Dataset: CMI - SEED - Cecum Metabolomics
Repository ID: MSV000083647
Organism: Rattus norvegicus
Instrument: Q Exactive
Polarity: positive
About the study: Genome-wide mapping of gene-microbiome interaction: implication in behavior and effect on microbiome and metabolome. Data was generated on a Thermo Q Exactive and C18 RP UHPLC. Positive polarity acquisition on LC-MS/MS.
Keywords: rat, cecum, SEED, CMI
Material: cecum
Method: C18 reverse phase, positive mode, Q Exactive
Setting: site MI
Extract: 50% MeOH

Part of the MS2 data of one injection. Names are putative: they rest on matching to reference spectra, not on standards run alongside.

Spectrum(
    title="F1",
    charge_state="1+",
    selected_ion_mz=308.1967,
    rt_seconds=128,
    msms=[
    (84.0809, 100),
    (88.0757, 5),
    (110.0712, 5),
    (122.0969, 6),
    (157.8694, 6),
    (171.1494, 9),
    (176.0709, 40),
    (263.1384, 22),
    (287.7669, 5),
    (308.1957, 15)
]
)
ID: Ion formula C16H26N3O3+; adduct and structure open. Estimated probability 0.98.
Peaks: m/z 84.0809 C5H10N+; m/z 88.0757 C4H10NO+; m/z 110.0712 C5H8N3+; m/z 122.0969 C8H12N+; m/z 171.1494 C9H19N2O+; m/z 176.0709 C10H10NO2+; m/z 263.1384 C14H19N2O3+; m/z 308.1957 precursor

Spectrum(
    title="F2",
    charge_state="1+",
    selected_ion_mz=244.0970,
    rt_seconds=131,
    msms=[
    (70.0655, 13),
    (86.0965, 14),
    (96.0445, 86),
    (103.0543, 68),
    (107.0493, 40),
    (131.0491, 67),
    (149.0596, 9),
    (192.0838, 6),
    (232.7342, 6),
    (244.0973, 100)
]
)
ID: Ion formula C14H14NO3+; adduct and structure open. Likely class: Phenylpropanoic acids. Estimated probability 0.94.
Peaks: m/z 70.0655 C4H8N+; m/z 96.0445 C5H6NO+; m/z 103.0543 C8H7+; m/z 107.0493 C7H7O+; m/z 131.0491 C9H7O+; m/z 149.0596 C9H9O2+; m/z 244.0973 precursor
Chance of each structure for C14H14NO3 [M]+: 2-(3-hydroxypyridin-1-ium-1-yl)-3-phenylpropanoate, O=C(O)C(Cc1ccccc1)[n+]1cccc(O)c1 30%; something else 70%

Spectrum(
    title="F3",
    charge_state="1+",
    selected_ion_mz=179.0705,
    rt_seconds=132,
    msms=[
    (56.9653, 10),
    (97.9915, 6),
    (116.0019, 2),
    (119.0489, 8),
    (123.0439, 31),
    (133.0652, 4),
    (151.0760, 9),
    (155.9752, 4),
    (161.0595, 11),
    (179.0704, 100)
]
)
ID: Ion C10H11O3+, likely [M+H]+ of C10H10O3; structure open. Estimated probability 0.91.
Peaks: m/z 119.0489 C8H7O+; m/z 123.0439 C7H7O2+; m/z 133.0652 C9H9O+; m/z 151.0760 C9H11O2+; m/z 161.0595 C10H9O2+; m/z 179.0704 precursor
Chance of each structure for C10H10O3 [M+H]+: 5,6-dihydroxy-2-methyl-2,3-dihydroinden-1-one, CC1Cc2cc(O)c(O)cc2C1=O 17%; 3-(3,4-dihydroxyphenyl)-2-methylprop-2-enal, CC(C=O)=Cc1ccc(O)c(O)c1 4%; 6,7-dihydroxy-3,4-dihydro-2H-naphthalen-1-one, O=C1CCCc2cc(O)c(O)cc21 3%; something else 76%

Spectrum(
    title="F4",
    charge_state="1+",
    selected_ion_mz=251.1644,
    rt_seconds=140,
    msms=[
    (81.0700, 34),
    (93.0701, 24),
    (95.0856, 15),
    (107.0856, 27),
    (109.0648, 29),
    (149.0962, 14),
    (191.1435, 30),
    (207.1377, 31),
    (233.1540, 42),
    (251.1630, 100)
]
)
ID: Ion formula C15H23O3+; adduct and structure open. Estimated probability 1.00.
Peaks: m/z 81.0700 C6H9+; m/z 93.0701 C7H9+; m/z 95.0856 C7H11+; m/z 107.0856 C8H11+; m/z 109.0648 C7H9O+; m/z 149.0962 C10H13O+; m/z 191.1435 C13H19O+; m/z 207.1377 C13H19O2+; m/z 233.1540 C15H21O2+; m/z 251.1630 precursor

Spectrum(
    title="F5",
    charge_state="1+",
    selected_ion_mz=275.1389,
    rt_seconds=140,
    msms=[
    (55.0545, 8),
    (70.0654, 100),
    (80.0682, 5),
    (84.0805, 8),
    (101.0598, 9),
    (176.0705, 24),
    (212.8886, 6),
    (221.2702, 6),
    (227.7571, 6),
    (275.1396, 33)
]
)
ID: Ion C15H19N2O3+, likely [M+H]+ of C15H18N2O3; structure open. Estimated probability 0.86.
Peaks: m/z 55.0545 C4H7+; m/z 70.0654 C4H8N+; m/z 84.0805 C5H10N+; m/z 101.0598 C5H9O2+; m/z 176.0705 C10H10NO2+; m/z 275.1396 precursor
Chance of each structure for C15H18N2O3 [M+H]+: O=C(O)C1Cc2ccccc2CN1C(=O)C1CCCN1 18%; O=C(O)C1Cc2ccccc2C(C(=O)C2CCCN2)N1 (in silico) 7%; something else 75%

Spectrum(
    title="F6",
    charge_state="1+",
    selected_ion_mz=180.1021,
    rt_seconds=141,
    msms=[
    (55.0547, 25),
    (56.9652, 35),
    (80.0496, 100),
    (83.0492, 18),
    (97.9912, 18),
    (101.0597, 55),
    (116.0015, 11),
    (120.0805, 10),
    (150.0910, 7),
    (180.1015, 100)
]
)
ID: Ion formula C10H14NO2+; adduct and structure open. Estimated probability 1.00.
Peaks: m/z 55.0547 C4H7+; m/z 80.0496 C5H6N+; m/z 83.0492 C5H7O+; m/z 101.0597 C5H9O2+; m/z 120.0805 C8H10N+; m/z 150.0910 C9H12NO+; m/z 180.1015 precursor
Chance of each structure for C10H14NO2 [M]+: carboxybutylpyridinium, O=C(O)CCCC[n+]1ccccc1 29%; something else 71%

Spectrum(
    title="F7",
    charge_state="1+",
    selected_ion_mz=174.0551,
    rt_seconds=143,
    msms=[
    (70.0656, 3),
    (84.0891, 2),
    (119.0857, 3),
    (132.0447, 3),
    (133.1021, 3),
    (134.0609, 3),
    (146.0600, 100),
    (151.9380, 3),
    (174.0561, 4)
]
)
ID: Ion formula C10H8NO2+; adduct and structure open. Estimated probability 0.99.
Peaks: m/z 146.0600 C9H8NO+; m/z 174.0561 precursor
Chance of each structure: N-Phenylmaleimide, O=C1C=CC(=O)N1c1ccccc1 as [M+H]+ 9%; (2-oxo-2,3-dihydro-1H-indol-3-yl)acetic acid, O=C(O)CC1C(O)=Nc2ccccc21 as [M+H-H2O]+ 6%; something else 85%

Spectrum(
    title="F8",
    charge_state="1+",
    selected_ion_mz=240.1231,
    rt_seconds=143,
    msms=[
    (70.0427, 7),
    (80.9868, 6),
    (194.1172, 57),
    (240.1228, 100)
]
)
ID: Ion C12H18NO4+, likely [M+H]+ of C12H17NO4; structure open. Estimated probability 0.90.
Peaks: m/z 194.1172 C11H16NO2+; m/z 240.1228 precursor
Chance of each structure for C12H17NO4 [M+H]+: CCC(C(=O)O)N1C(=O)C2CCCCC2C1=O 33%; something else 67%

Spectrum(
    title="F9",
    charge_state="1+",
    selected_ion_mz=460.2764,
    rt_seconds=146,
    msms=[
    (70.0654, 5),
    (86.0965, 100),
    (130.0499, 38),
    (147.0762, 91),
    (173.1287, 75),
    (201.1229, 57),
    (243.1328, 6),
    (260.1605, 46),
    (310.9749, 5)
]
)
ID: Ion C20H38N5O7+, likely [M+H]+ of C20H37N5O7; structure open. Estimated probability 1.00.
Peaks: m/z 70.0654 C4H8N+; m/z 86.0965 C5H12N+; m/z 130.0499 C5H8NO3+; m/z 147.0762 C5H11N2O3+; m/z 173.1287 C8H17N2O2+; m/z 201.1229 C9H17N2O3+; m/z 260.1605 C11H22N3O4+

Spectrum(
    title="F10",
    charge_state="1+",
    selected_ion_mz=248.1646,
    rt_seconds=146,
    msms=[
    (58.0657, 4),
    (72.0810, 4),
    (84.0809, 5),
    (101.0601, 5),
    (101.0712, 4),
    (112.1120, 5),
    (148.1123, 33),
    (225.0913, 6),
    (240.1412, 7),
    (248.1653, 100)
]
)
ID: Ion formula C15H22NO2+; adduct and structure open. Estimated probability 0.95.
Peaks: m/z 58.0657 C3H8N+; m/z 72.0810 C4H10N+; m/z 84.0809 C5H10N+; m/z 101.0601 C5H9O2+; m/z 112.1120 C7H14N+; m/z 148.1123 C10H14N+; m/z 248.1653 precursor

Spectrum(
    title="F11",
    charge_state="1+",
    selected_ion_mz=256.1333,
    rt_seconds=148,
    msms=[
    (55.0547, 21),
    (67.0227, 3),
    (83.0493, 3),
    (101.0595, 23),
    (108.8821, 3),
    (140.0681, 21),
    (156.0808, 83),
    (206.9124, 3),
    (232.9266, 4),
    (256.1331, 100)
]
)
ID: Ion C16H18NO2+, likely [M]+ of C16H18NO2; structure open. Likely class: Pyridines and derivatives. Estimated probability 0.95.
Peaks: m/z 55.0547 C4H7+; m/z 83.0493 C5H7O+; m/z 101.0595 C5H9O2+; m/z 156.0808 C11H10N+; m/z 256.1331 precursor
Chance of each structure for C16H18NO2 [M]+: O=C(O)CCCC[n+]1ccc(-c2ccccc2)cc1 (in silico) 18%; O=C(O)CCCC[n+]1cccc(-c2ccccc2)c1 (in silico) 3%; something else 79%

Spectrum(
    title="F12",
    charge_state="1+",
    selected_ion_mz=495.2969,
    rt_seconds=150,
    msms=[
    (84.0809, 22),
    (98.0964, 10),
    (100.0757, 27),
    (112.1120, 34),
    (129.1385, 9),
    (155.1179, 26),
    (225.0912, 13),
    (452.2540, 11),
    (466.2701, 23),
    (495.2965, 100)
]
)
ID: Ion C28H39N4O4+, likely [M+H]+ of C28H38N4O4; structure open. Likely class: Macrolactams. Estimated probability 0.98.
Peaks: m/z 84.0809 C5H10N+; m/z 98.0964 C6H12N+; m/z 100.0757 C5H10NO+; m/z 112.1120 C7H14N+; m/z 129.1385 C7H17N2+; m/z 155.1179 C8H15N2O+; m/z 225.0912 C15H13O2+; m/z 452.2540 C26H34N3O4+; m/z 466.2701 C27H36N3O4+; m/z 495.2965 precursor
Chance of each structure for C28H38N4O4 [M+H]+: O=C1CC2NCCCNCCCCN(CCCN1)C(=O)CCc1ccc(O)c(c1)Oc1ccc2cc1 (in silico) 18%; something else 82%

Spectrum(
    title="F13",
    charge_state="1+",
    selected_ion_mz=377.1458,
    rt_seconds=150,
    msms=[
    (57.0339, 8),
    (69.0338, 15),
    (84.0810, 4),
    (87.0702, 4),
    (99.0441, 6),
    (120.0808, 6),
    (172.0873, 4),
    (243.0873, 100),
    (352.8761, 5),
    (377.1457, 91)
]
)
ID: Tentative: Riboflavin (C17H20N4O6, [M+H]+), Cc1cc2nc3c(O)nc(=O)nc-3n(CC(O)C(O)C(O)CO)c2cc1C, or a close isomer. Belongs to Organoheterocyclic compounds / Pteridines and derivatives.
Peaks: m/z 57.0339 C3H5O+; m/z 69.0338 C4H5O+; m/z 99.0441 C5H7O2+; m/z 172.0873 C10H10N3+; m/z 377.1457 precursor

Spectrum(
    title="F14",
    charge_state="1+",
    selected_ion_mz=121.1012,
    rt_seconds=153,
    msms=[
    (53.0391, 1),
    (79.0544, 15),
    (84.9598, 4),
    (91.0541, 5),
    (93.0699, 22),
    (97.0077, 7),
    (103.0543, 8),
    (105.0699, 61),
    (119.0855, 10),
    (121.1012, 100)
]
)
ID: Ion formula C9H13+; adduct and structure open. Likely class: Benzene and substituted derivatives. Estimated probability 1.00.
Peaks: m/z 79.0544 C6H7+; m/z 91.0541 C7H7+; m/z 93.0699 C7H9+; m/z 105.0699 C8H9+; m/z 121.1012 precursor

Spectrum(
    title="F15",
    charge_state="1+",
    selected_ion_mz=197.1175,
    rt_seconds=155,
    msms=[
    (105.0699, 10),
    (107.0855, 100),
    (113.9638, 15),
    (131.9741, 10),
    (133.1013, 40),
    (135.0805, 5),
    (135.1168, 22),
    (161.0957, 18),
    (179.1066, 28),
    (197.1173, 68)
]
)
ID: [M+H]+ of C11H16O3. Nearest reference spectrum Loliolide, CC1(C)CC(O)CC2(C)OC(=O)C=C12; the fit is partial, so an isomer is as likely.
Peaks: m/z 105.0699 C8H9+; m/z 107.0855 C8H11+; m/z 133.1013 C10H13+; m/z 135.0805 C9H11O+; m/z 135.1168 C10H15+; m/z 161.0957 C11H13O+; m/z 179.1066 C11H15O2+; m/z 197.1173 precursor

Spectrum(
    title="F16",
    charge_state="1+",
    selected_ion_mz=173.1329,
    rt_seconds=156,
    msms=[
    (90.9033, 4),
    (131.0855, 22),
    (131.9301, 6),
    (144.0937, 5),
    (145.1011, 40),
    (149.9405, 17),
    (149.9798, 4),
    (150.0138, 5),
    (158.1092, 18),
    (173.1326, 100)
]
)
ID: Ion formula C13H17+; adduct and structure open. Estimated probability 1.00.
Peaks: m/z 131.0855 C10H11+; m/z 144.0937 C11H12+•; m/z 145.1011 C11H13+; m/z 158.1092 C12H14+•; m/z 173.1326 precursor
Chance of each structure: 1,4,4-trimethyl-2,3-dihydronaphthalen-1-ol, CC1(C)CCC(C)(O)c2ccccc21 as [M+H-H2O]+ 17%; 1,1,6-Trimethyl-1,2-dihydronaphthalene, Cc1ccc2c(c1)C=CCC2(C)C as [M+H]+ 6%; 2-(5,6,7,8-tetrahydronaphthalen-2-yl)propan-2-ol, CC(C)(O)c1ccc2c(c1)CCCC2 as [M+H-H2O]+ 5%; something else 72%

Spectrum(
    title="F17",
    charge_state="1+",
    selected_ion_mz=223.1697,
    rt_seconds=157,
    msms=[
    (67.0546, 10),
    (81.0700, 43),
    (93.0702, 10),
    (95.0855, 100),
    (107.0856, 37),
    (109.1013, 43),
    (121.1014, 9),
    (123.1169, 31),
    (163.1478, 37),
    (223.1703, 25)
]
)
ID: Ion formula C14H23O2+; adduct and structure open. Estimated probability 0.99.
Peaks: m/z 67.0546 C5H7+; m/z 81.0700 C6H9+; m/z 93.0702 C7H9+; m/z 95.0855 C7H11+; m/z 107.0856 C8H11+; m/z 109.1013 C8H13+; m/z 121.1014 C9H13+; m/z 123.1169 C9H15+; m/z 163.1478 C12H19+; m/z 223.1703 precursor

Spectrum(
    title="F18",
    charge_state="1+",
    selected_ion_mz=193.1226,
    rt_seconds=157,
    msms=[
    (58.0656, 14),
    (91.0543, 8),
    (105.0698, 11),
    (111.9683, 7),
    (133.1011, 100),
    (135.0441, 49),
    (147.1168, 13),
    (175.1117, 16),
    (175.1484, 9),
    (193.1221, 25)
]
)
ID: Ion formula C12H17O2+; adduct and structure open. Estimated probability 1.00.
Peaks: m/z 91.0543 C7H7+; m/z 105.0698 C8H9+; m/z 133.1011 C10H13+; m/z 135.0441 C8H7O2+; m/z 147.1168 C11H15+; m/z 175.1117 C12H15O+; m/z 193.1221 precursor
Chance of each structure for C12H16O2 [M+H]+: CC(=O)OC1CC2CC1C1CC=CC21 22%; C=C(C)C1C=CC2(C)OC(=O)CC2C1 6%; something else 72%

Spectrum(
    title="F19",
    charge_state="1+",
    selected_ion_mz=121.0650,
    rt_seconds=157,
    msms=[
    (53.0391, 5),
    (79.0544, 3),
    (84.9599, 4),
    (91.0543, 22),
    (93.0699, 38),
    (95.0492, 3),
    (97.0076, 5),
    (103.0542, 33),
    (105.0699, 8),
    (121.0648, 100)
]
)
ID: Ion formula C8H9O+; adduct and structure open. Estimated probability 1.00.
Peaks: m/z 53.0391 C4H5+; m/z 79.0544 C6H7+; m/z 91.0543 C7H7+; m/z 93.0699 C7H9+; m/z 95.0492 C6H7O+; m/z 103.0542 C8H7+; m/z 121.0648 precursor

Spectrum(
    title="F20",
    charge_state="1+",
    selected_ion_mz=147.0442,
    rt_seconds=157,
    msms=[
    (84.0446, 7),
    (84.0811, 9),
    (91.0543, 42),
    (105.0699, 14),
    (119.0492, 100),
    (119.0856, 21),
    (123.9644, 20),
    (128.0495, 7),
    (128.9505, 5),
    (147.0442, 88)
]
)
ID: Ion formula C9H7O2+; adduct and structure open. Estimated probability 1.00.
Peaks: m/z 91.0543 C7H7+; m/z 119.0492 C8H7O+; m/z 147.0442 precursor
